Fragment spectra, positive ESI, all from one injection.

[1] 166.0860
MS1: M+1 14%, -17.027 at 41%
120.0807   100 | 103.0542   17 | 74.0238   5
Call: [M+H]+ of Phenylalanine (C9H11NO2); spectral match. c1cccc(CC(N)C(=O)O)c1. Retention time: 10.9 min. CE 50.
Annotated peaks: 120.0807 C8H10N+ (loss of CH2O2); 103.0542 C8H7+ (loss of CH5NO2)

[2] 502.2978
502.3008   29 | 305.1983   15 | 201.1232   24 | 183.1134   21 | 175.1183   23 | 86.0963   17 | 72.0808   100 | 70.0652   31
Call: Likely formula C21H39N7O7 ([M+H]+, ion C21H40N7O7+). (p = 0.94). Retention time: 11.0 min. CE 50.
Candidates for C21H39N7O7 [M+H]+, with the chance of each: CC(C)C(NC(=O)C(N)CCC(=O)O)C(=O)NC(C(=O)NC(CCCNC(=N)N)C(=O)O)C(C)C (in silico), p=0.10; CC(C)C(N)C(=O)NC(CCC(=O)O)C(=O)NC(C(=O)NC(CCCNC(=N)N)C(=O)O)C(C)C (in silico), p=0.06; none of these, p=0.84
Annotated peaks: 502.3008 C21H40N7O7+ precursor; 201.1232 C9H17N2O3+; 183.1134 C9H15N2O2+; 175.1183 C6H15N4O2+; 86.0963 C5H12N+; 72.0808 C4H10N+; 70.0652 C4H8N+

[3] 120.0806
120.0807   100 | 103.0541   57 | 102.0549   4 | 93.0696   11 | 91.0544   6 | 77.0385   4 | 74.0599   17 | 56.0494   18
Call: The ion is C8H10N+. May be an in-source fragment. (p = 1.00). Retention time: 10.9 min. CE 50.
Annotated peaks: 120.0807 C8H10N+ precursor; 103.0541 C8H7+ (loss of NH3); 93.0696 C7H9+ (loss of HCN); 91.0544 C7H7+ (loss of CH3N); 77.0385 C6H5+ (loss of C2H5N); 56.0494 C3H6N+ (loss of C5H4)

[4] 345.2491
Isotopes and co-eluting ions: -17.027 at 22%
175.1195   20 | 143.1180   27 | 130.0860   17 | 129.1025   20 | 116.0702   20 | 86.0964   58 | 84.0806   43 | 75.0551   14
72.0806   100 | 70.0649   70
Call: Likely formula C16H32N4O4 ([M+H]+, ion C16H33N4O4+). (p = 0.82). Retention time: 10.8 min. CE 50.
Annotated peaks: 175.1195 C6H15N4O2+ (loss of C10H18O2); 143.1180 C7H15N2O+; 130.0860 C6H12NO2+; 129.1025 C6H13N2O+; 116.0702 C5H10NO2+; 86.0964 C5H12N+; 84.0806 C5H10N+; 75.0551 C2H7N2O+; 72.0806 C4H10N+; 70.0649 C4H8N+

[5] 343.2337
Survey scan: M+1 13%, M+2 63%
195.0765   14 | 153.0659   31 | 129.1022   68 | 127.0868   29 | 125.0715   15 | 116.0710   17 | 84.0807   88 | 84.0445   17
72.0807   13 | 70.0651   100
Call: Likely formula C16H30N4O4 ([M+H]+, ion C16H31N4O4+). Likely class: Carboxylic acids and derivatives. (p = 0.96). Retention time: 10.9 min. CE 50.
Candidates for C16H30N4O4 [M+H]+, with the chance of each: Lys-Val-Pro, CC(C)C(NC(=O)C(N)CCCCN)C(=O)N1CCCC1C(=O)O, p=0.38; Val-Lys-Pro, CC(C)C(N)C(=O)NC(CCCCN)C(=O)N1CCCC1C(=O)O, p=0.03; none of these, p=0.59
Annotated peaks: 153.0659 C7H9N2O2+ (loss of C9H22N2O2); 129.1022 C6H13N2O+; 127.0868 C6H11N2O+; 125.0715 C6H9N2O+; 116.0710 C5H10NO2+; 84.0807 C5H10N+; 84.0445 C4H6NO+; 72.0807 C4H10N+; 70.0651 C4H8N+

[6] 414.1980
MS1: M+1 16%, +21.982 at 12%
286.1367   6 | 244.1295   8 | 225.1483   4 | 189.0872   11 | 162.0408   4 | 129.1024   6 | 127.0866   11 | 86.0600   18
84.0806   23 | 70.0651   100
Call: Likely formula C17H27N5O7 ([M+H]+, ion C17H28N5O7+). (p = 0.93). Retention time: 10.9 min. CE 50.
Annotated peaks: 244.1295 C10H18N3O4+ (loss of C7H10N2O3); 225.1483 C13H21O3+ (loss of C4H7N5O4); 189.0872 C7H13N2O4+; 162.0408 C6H4N5O+; 129.1024 C6H13N2O+; 127.0866 C6H11N2O+; 86.0600 C4H8NO+; 84.0806 C5H10N+; 70.0651 C4H8N+

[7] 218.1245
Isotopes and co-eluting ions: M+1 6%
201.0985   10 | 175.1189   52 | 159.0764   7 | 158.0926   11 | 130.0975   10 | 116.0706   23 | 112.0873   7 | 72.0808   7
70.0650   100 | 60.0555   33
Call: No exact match. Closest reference: Valylarginine, CC(C)C(N)C(=O)NC(CCCN=C(N)N)C(=O)O ([M+H]+ 274.1874), shifted by -56.0626 (-C4H8). (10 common, 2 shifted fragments) Ion C7H16N5O3+, neutral C7H15N5O3. The formula is firmer than the structure. Retention time: 10.9 min. CE 50.
Annotated peaks: 201.0985 C7H13N4O3+ (loss of NH3); 175.1189 C6H15N4O2+ (loss of HNCO); 159.0764 C6H11N2O3+ (loss of CH5N3); 158.0926 C6H12N3O2+ (loss of CH4N2O); 130.0975 C5H12N3O+ (loss of C2H4N2O2); 116.0706 C5H10NO2+ (loss of C2H6N4O); 112.0873 C5H10N3+ (loss of C2H6N2O3); 72.0808 C4H10N+ (loss of C3H6N4O3); 70.0650 C4H8N+ (loss of C3H8N4O3)

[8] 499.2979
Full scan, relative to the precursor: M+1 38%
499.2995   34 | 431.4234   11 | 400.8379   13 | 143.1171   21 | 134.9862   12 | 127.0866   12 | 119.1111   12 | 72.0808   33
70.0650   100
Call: Likely formula C21H38N8O6 ([M+H]+, ion C21H39N8O6+). Likely class: Polypeptides. (p = 0.91). Retention time: 11.0 min. CE 50.
Annotated peaks: 499.2995 C21H39N8O6+ precursor; 143.1171 C7H15N2O+; 127.0866 C6H11N2O+; 72.0808 C4H10N+; 70.0650 C4H8N+

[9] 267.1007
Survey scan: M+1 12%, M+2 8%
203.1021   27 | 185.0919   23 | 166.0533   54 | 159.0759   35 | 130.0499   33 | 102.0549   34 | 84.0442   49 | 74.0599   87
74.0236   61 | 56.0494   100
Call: Likely formula C9H18N2O5S ([M+H]+, ion C9H19N2O5S+). Likely class: Carboxylic acids and derivatives. (p = 1.00). Retention time: 10.9 min. CE 50.
Candidates for C9H18N2O5S [M+H]+, with the chance of each: CC(O)C(N)C(=O)NC(CCS(C)=O)C(=O)O, p=0.31; none of these, p=0.69
Annotated peaks: 203.1021 C8H15N2O4+ (loss of CH4OS); 185.0919 C8H13N2O3+ (loss of CH6O2S); 166.0533 C5H12NO3S+ (loss of C4H7NO2); 159.0759 C6H11N2O3+ (loss of C3H8O2S); 130.0499 C5H8NO3+ (loss of C4H11NO2S); 102.0549 C4H8NO2+ (loss of C5H11NO3S); 84.0442 C4H6NO+ (loss of C5H13NO4S); 74.0599 C3H8NO+ (loss of C6H11NO4S); 74.0236 C2H4NO2+ (loss of C7H15NO3S); 56.0494 C3H6N+

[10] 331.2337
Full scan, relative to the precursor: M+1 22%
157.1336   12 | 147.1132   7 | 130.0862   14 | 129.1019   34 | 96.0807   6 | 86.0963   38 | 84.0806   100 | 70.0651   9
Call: Likely formula C15H30N4O4 ([M+H]+, ion C15H31N4O4+). Likely class: Polypeptides. (p = 1.00). Retention time: 10.9 min. CE 50.
Annotated peaks: 157.1336 C8H17N2O+ (loss of C7H14N2O3); 147.1132 C6H15N2O2+ (loss of C9H16N2O2); 130.0862 C6H12NO2+; 129.1019 C6H13N2O+; 96.0807 C6H10N+; 86.0963 C5H12N+; 84.0806 C5H10N+; 70.0651 C4H8N+

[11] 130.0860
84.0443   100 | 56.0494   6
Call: Likely formula C6H11NO2 ([M+H]+, ion C6H12NO2+). (p = 0.91). Retention time: 10.9 min. CE 50.
Annotated peaks: 84.0443 C4H6NO+ (loss of C2H6O); 56.0494 C3H6N+ (loss of C3H6O2)

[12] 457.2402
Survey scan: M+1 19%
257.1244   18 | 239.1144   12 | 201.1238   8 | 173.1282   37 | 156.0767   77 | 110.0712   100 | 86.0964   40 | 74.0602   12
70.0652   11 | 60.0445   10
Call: Likely formula C19H32N6O7 ([M+H]+, ion C19H33N6O7+). (p = 1.00). Retention time: 10.9 min. CE 50.
Candidates for C19H32N6O7 [M+H]+, with the chance of each: CC(C)CC(NC(=O)C(N)CO)C(=O)NC(C(=O)NC(Cc1cnc[nH]1)C(=O)O)C(C)O (in silico), p=0.07; CCC(C)C(NC(=O)C(N)CO)C(=O)NC(C(=O)NC(Cc1cnc[nH]1)C(=O)O)C(C)O (in silico), p=0.06; none of these, p=0.87
Annotated peaks: 257.1244 C10H17N4O4+; 239.1144 C10H15N4O3+; 201.1238 C9H17N2O3+; 173.1282 C8H17N2O2+; 156.0767 C6H10N3O2+; 110.0712 C5H8N3+; 86.0964 C5H12N+; 74.0602 C3H8NO+; 70.0652 C4H8N+; 60.0445 C2H6NO+

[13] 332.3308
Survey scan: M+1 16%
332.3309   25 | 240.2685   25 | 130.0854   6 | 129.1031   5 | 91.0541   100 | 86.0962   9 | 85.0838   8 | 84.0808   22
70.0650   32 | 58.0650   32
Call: The ion is C23H42N+. (p = 1.00). Retention time: 10.9 min. CE 50.
Annotated peaks: 332.3309 C23H42N+ precursor; 240.2685 C16H34N+ (loss of C7H8); 91.0541 C7H7+; 86.0962 C5H12N+; 84.0808 C5H10N+; 70.0650 C4H8N+; 58.0650 C3H8N+

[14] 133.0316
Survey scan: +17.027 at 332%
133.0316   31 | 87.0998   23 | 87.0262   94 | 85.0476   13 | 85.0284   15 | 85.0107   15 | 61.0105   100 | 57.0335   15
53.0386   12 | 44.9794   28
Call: The ion is C5H9O2S+. (p = 1.00). Retention time: 10.9 min. CE 50.
Annotated peaks: 133.0316 C5H9O2S+ precursor; 87.0262 C4H7S+ (loss of CH2O2); 85.0284 C4H5O2+ (loss of CH4S); 85.0107 C4H5S+ (loss of CH4O2); 61.0105 C2H5S+ (loss of C3H4O2); 57.0335 C3H5O+ (loss of C2H4OS); 53.0386 C4H5+ (loss of CH4O2S); 44.9794 CHS+ (loss of C4H8O2)

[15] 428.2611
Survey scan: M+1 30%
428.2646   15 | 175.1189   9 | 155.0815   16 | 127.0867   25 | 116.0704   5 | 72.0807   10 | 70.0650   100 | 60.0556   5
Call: Likely formula C18H33N7O5 ([M+H]+, ion C18H34N7O5+). Likely class: Polypeptides. (p = 0.95). Retention time: 11.0 min. CE 50.
Candidates for C18H33N7O5 [M+H]+, with the chance of each: CC(C)C(N)C(=O)NCC(=O)N1CCCC1C(=O)NC(CCCNC(=N)N)C(=O)O (in silico), p=0.11; none of these, p=0.89
Annotated peaks: 428.2646 C18H34N7O5+ precursor; 175.1189 C6H15N4O2+; 155.0815 C7H11N2O2+; 127.0867 C6H11N2O+; 116.0704 C5H10NO2+; 72.0807 C4H10N+; 70.0650 C4H8N+

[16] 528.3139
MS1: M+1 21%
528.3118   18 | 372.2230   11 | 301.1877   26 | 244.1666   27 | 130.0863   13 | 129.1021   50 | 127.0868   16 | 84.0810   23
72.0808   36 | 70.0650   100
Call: Likely formula C23H41N7O7 ([M+H]+, ion C23H42N7O7+). (p = 0.99). Retention time: 10.9 min. CE 50.
Annotated peaks: 528.3118 C23H42N7O7+ precursor; 372.2230 C16H30N5O5+ (loss of C7H12N2O2); 130.0863 C6H12NO2+; 129.1021 C6H13N2O+; 127.0868 C6H11N2O+; 84.0810 C5H10N+; 72.0808 C4H10N+; 70.0650 C4H8N+

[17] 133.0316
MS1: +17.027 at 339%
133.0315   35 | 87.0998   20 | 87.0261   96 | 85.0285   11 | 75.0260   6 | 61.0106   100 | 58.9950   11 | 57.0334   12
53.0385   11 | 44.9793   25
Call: The ion is C5H9O2S+. (p = 1.00). Retention time: 10.9 min. CE 50.
Annotated peaks: 133.0315 C5H9O2S+ precursor; 87.0261 C4H7S+ (loss of CH2O2); 85.0285 C4H5O2+ (loss of CH4S); 75.0260 C3H7S+ (loss of C2H2O2); 61.0106 C2H5S+ (loss of C3H4O2); 58.9950 C2H3S+ (loss of C3H6O2); 57.0334 C3H5O+ (loss of C2H4OS); 53.0385 C4H5+ (loss of CH4O2S); 44.9793 CHS+ (loss of C4H8O2)

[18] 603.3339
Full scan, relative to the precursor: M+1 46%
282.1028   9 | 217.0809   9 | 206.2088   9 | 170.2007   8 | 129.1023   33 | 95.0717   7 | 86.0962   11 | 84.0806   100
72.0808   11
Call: The ion is C26H47N6O10+. (p = 0.99). Retention time: 10.9 min. CE 50.
Annotated peaks: 282.1028 C19H12N3+; 217.0809 C8H13N2O5+; 129.1023 C6H13N2O+; 86.0962 C5H12N+; 84.0806 C5H10N+; 72.0808 C4H10N+

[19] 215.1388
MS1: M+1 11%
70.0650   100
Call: The ion is C10H19N2O3+. May be an in-source fragment. (p = 1.00). Retention time: 10.9 min. CE 50.
Annotated peaks: 70.0650 C4H8N+ (loss of C6H11NO3)

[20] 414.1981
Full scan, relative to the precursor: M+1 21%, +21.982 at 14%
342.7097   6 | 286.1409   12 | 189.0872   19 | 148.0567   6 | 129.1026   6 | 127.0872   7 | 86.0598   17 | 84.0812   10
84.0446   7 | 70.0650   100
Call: Likely formula C17H27N5O7 ([M+H]+, ion C17H28N5O7+). (p = 0.93). Retention time: 10.9 min. CE 50.
Annotated peaks: 286.1409 C14H22O6+•; 189.0872 C7H13N2O4+; 129.1026 C6H13N2O+; 127.0872 C6H11N2O+; 86.0598 C4H8NO+; 84.0812 C5H10N+; 84.0446 C4H6NO+; 70.0650 C4H8N+

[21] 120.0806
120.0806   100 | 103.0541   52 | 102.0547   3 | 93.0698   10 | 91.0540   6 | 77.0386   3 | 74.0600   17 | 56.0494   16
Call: The ion is C8H10N+. May be an in-source fragment. (p = 1.00). Retention time: 11.0 min. CE 50.
Annotated peaks: 120.0806 C8H10N+ precursor; 103.0541 C8H7+ (loss of NH3); 93.0698 C7H9+ (loss of HCN); 91.0540 C7H7+ (loss of CH3N); 77.0386 C6H5+ (loss of C2H5N); 56.0494 C3H6N+ (loss of C5H4)

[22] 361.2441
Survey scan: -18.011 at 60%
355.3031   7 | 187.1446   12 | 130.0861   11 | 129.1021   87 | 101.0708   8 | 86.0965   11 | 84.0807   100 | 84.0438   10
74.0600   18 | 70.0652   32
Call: Likely formula C16H32N4O5 ([M+H]+, ion C16H33N4O5+). (p = 0.97). Retention time: 10.9 min. CE 50.
Candidates for C16H32N4O5 [M+H]+, with the chance of each: Thr-Lys-Leu, CC(C)CC(NC(=O)C(CCCCN)NC(=O)C(N)C(C)O)C(=O)O, p=0.27; Thr-Lys-Ile, CCC(C)C(NC(=O)C(CCCCN)NC(=O)C(N)C(C)O)C(=O)O, p=0.05; none of these, p=0.68
Annotated peaks: 187.1446 C9H19N2O2+ (loss of C7H14N2O3); 130.0861 C6H12NO2+; 129.1021 C6H13N2O+; 101.0708 C4H9N2O+; 86.0965 C5H12N+; 84.0807 C5H10N+; 84.0438 C4H6NO+; 74.0600 C3H8NO+; 70.0652 C4H8N+

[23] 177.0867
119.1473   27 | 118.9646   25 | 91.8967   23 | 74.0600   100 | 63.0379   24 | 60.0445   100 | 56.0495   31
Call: Likely formula C6H12N2O4 ([M+H]+, ion C6H13N2O4+). (p = 0.96). Retention time: 11.0 min. CE 50.
Candidates for C6H12N2O4 [M+H]+, with the chance of each: H-Thr-Gly-OH, CC(O)C(N)C(=O)NCC(=O)O, p=0.18; Glycyl-dl-threonine, CC(O)C(NC(=O)CN)C(=O)O, p=0.12; H-ser-ala-oh, CC(NC(=O)C(N)CO)C(=O)O, p=0.04; CNC(CO)C(=O)NCC(=O)O (in silico), p=0.03; none of these, p=0.63
Annotated peaks: 74.0600 C3H8NO+ (loss of C3H5NO3); 60.0445 C2H6NO+ (loss of C4H7NO3); 56.0495 C3H6N+ (loss of C3H7NO4)

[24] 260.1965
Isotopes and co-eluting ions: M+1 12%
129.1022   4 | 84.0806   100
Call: [M+H]+ of H-Lys-Leu-OH (C12H25N3O3); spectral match. N(C(=O)C(N)CCCCN)C(CC(C)C)C(=O)O A positional isomer or stereoisomer could give the same spectrum. Retention time: 10.9 min. CE 50.
Annotated peaks: 129.1022 C6H13N2O+ (loss of C6H13NO2); 84.0806 C5H10N+ (loss of C7H16N2O3)

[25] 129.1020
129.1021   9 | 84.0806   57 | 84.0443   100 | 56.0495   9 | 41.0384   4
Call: The ion is C6H13N2O+. May be an in-source fragment. (p = 1.00). Retention time: 10.9 min. CE 50.
Annotated peaks: 129.1021 C6H13N2O+ precursor; 84.0806 C5H10N+ (loss of CH3NO); 84.0443 C4H6NO+ (loss of C2H7N); 56.0495 C3H6N+ (loss of C3H7NO); 41.0384 C3H5+ (loss of C3H8N2O)

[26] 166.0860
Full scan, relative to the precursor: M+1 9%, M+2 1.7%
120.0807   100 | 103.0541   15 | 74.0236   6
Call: [M+H]+ of Phenylalanine (C9H11NO2); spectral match. NC(Cc1ccccc1)C(=O)O. Retention time: 10.9 min. CE 50.
Annotated peaks: 120.0807 C8H10N+ (loss of CH2O2); 103.0541 C8H7+ (loss of CH5NO2)

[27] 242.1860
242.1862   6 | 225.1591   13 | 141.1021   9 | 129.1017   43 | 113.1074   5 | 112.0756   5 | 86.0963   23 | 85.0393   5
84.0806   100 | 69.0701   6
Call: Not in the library, but it fragments like H-Lys-Leu-OH (CC(C)CC(NC(=O)C(N)CCCCN)C(=O)O) offset by -18.0106 = -H2O. (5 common, 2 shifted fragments) That gives C12H24N3O2+. Suggests water lost: an anhydro form, or an in-source dehydration ion of the same compound. The scaffold is a hypothesis. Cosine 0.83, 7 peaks. Retention time: 11.0 min. CE 50.
Annotated peaks: 242.1862 C12H24N3O2+ precursor; 225.1591 C12H21N2O2+ (loss of NH3); 129.1017 C6H13N2O+ (loss of C6H11NO); 112.0756 C6H10NO+ (loss of C6H14N2O); 86.0963 C5H12N+ (loss of C7H12N2O2); 84.0806 C5H10N+ (loss of C7H14N2O2)

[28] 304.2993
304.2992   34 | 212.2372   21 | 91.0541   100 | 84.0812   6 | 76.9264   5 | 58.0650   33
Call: The ion is C21H38N+. Likely class: Benzene and substituted derivatives. (p = 1.00). Retention time: 10.8 min. CE 50.
Annotated peaks: 304.2992 C21H38N+ precursor; 212.2372 C14H30N+ (loss of C7H8); 91.0541 C7H7+; 84.0812 C5H10N+; 58.0650 C3H8N+

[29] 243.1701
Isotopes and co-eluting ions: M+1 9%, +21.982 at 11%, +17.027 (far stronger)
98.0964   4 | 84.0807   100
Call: The ion is C12H23N2O3+. (p = 0.99). Retention time: 10.9 min. CE 50.
Annotated peaks: 98.0964 C6H12N+ (loss of C6H11NO3); 84.0807 C5H10N+ (loss of C7H13NO3)

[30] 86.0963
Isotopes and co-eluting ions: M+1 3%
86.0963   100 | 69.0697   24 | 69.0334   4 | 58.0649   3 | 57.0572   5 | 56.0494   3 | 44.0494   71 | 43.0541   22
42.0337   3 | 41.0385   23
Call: The ion is C5H12N+. May be an in-source fragment. (p = 1.00). Retention time: 10.9 min. CE 50.
Annotated peaks: 86.0963 C5H12N+ precursor; 69.0697 C5H9+ (loss of NH3); 58.0649 C3H8N+ (loss of C2H4); 56.0494 C3H6N+ (loss of C2H6); 44.0494 C2H6N+ (loss of C3H6); 43.0541 C3H7+ (loss of C2H5N); 42.0337 C2H4N+ (loss of C3H8); 41.0385 C3H5+ (loss of C2H7N)

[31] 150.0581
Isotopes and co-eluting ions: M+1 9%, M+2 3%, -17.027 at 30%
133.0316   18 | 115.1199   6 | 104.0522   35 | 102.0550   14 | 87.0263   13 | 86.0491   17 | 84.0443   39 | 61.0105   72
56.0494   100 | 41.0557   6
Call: [M+H]+, C5H11NO2S, CSCCC(N)C(=O)O, Methionine [level 2]. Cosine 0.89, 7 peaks. Retention time: 10.9 min. CE 50.
Annotated peaks: 133.0316 C5H9O2S+ (loss of NH3); 104.0522 C4H10NS+ (loss of CH2O2); 102.0550 C4H8NO2+ (loss of CH4S); 87.0263 C4H7S+ (loss of CH5NO2); 84.0443 C4H6NO+ (loss of CH6OS); 61.0105 C2H5S+ (loss of C3H7NO2); 56.0494 C3H6N+ (loss of C2H6O2S)

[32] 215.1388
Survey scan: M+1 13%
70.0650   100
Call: The ion is C10H19N2O3+. May be an in-source fragment. (p = 1.00). Retention time: 10.9 min. CE 50.
Annotated peaks: 70.0650 C4H8N+ (loss of C6H11NO3)

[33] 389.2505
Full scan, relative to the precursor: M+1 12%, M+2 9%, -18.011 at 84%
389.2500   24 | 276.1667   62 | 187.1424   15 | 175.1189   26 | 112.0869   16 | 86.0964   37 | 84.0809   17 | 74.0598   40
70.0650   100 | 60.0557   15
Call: The ion is C16H33N6O5+. (p = 0.99). Retention time: 11.0 min. CE 50.
Annotated peaks: 389.2500 C16H33N6O5+ precursor; 276.1667 C10H22N5O4+ (loss of C6H11NO); 175.1189 C6H15N4O2+; 112.0869 C5H10N3+; 86.0964 C5H12N+; 84.0809 C5H10N+; 74.0598 C3H8NO+; 70.0650 C4H8N+

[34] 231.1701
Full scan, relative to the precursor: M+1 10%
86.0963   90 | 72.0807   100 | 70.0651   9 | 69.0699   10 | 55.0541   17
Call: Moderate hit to ValylIsoleucine, CCC(C)C(NC(=O)C(N)C(C)C)C(=O)O; C11H22N2O3 as [M+H]+. The formula is firmer than the structure. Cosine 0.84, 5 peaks. Retention time: 10.9 min. CE 50.
Annotated peaks: 86.0963 C5H12N+ (loss of C6H11NO3); 72.0807 C4H10N+ (loss of C7H13NO3); 70.0651 C4H8N+ (loss of C7H15NO3); 55.0541 C4H7+ (loss of C7H16N2O3)

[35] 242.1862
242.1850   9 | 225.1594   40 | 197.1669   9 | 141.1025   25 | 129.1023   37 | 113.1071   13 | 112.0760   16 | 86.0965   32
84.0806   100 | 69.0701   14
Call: Likely formula C12H23N3O2 ([M+H]+, ion C12H24N3O2+). (p = 0.75). Retention time: 10.9 min. CE 50.
Candidates for C12H23N3O2 [M+H]+, with the chance of each: 3-(4-aminobutyl)-6-(2-methylpropyl)piperazine-2,5-dione, CC(C)CC1NC(=O)C(CCCCN)NC1=O, p=0.24; 3-(4-aminobutyl)-6-[(2S)-butan-2-yl]piperazine-2,5-dione, CCC(C)C1NC(=O)C(CCCCN)NC1=O (in silico), p=0.04; none of these, p=0.72
Annotated peaks: 242.1850 C12H24N3O2+ precursor; 225.1594 C12H21N2O2+ (loss of NH3); 141.1025 C7H13N2O+ (loss of C5H11NO); 129.1023 C6H13N2O+ (loss of C6H11NO); 113.1071 C6H13N2+ (loss of C6H11NO2); 112.0760 C6H10NO+ (loss of C6H14N2O); 86.0965 C5H12N+ (loss of C7H12N2O2); 84.0806 C5H10N+ (loss of C7H14N2O2); 69.0701 C5H9+ (loss of C7H15N3O2)

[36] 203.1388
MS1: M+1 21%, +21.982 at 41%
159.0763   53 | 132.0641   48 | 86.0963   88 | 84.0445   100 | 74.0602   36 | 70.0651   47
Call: The ion is C9H19N2O3+. (p = 1.00). Retention time: 10.9 min. CE 50.
Annotated peaks: 159.0763 C6H11N2O3+ (loss of C3H8); 86.0963 C5H12N+ (loss of C4H7NO3); 84.0445 C4H6NO+ (loss of C5H13NO2); 74.0602 C3H8NO+ (loss of C6H11NO2); 70.0651 C4H8N+ (loss of C5H11NO3)

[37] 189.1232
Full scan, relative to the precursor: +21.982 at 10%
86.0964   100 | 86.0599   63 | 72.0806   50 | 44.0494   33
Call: The ion is C8H17N2O3+. May be an in-source fragment. (p = 1.00). Retention time: 10.9 min. CE 50.
Annotated peaks: 86.0964 C5H12N+ (loss of C3H5NO3); 86.0599 C4H8NO+ (loss of C4H9NO2); 72.0806 C4H10N+ (loss of C4H7NO3); 44.0494 C2H6N+ (loss of C6H11NO3)

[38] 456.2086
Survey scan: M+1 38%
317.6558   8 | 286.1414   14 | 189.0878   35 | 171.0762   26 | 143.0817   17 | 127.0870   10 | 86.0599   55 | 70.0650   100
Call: Likely formula C19H29N5O8 ([M+H]+, ion C19H30N5O8+). (p = 0.99). Retention time: 10.9 min. CE 50.
Annotated peaks: 189.0878 C7H13N2O4+; 171.0762 C7H11N2O3+; 143.0817 C6H11N2O2+; 127.0870 C6H11N2O+; 86.0599 C4H8NO+; 70.0650 C4H8N+

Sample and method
Source: Escherichia coli
Instrument: Thermo Orbitrap Exploris 240
Dose: 4x MIC
Time: 0 h
Material: culture supernatant
Strain: clinical isolate
Study: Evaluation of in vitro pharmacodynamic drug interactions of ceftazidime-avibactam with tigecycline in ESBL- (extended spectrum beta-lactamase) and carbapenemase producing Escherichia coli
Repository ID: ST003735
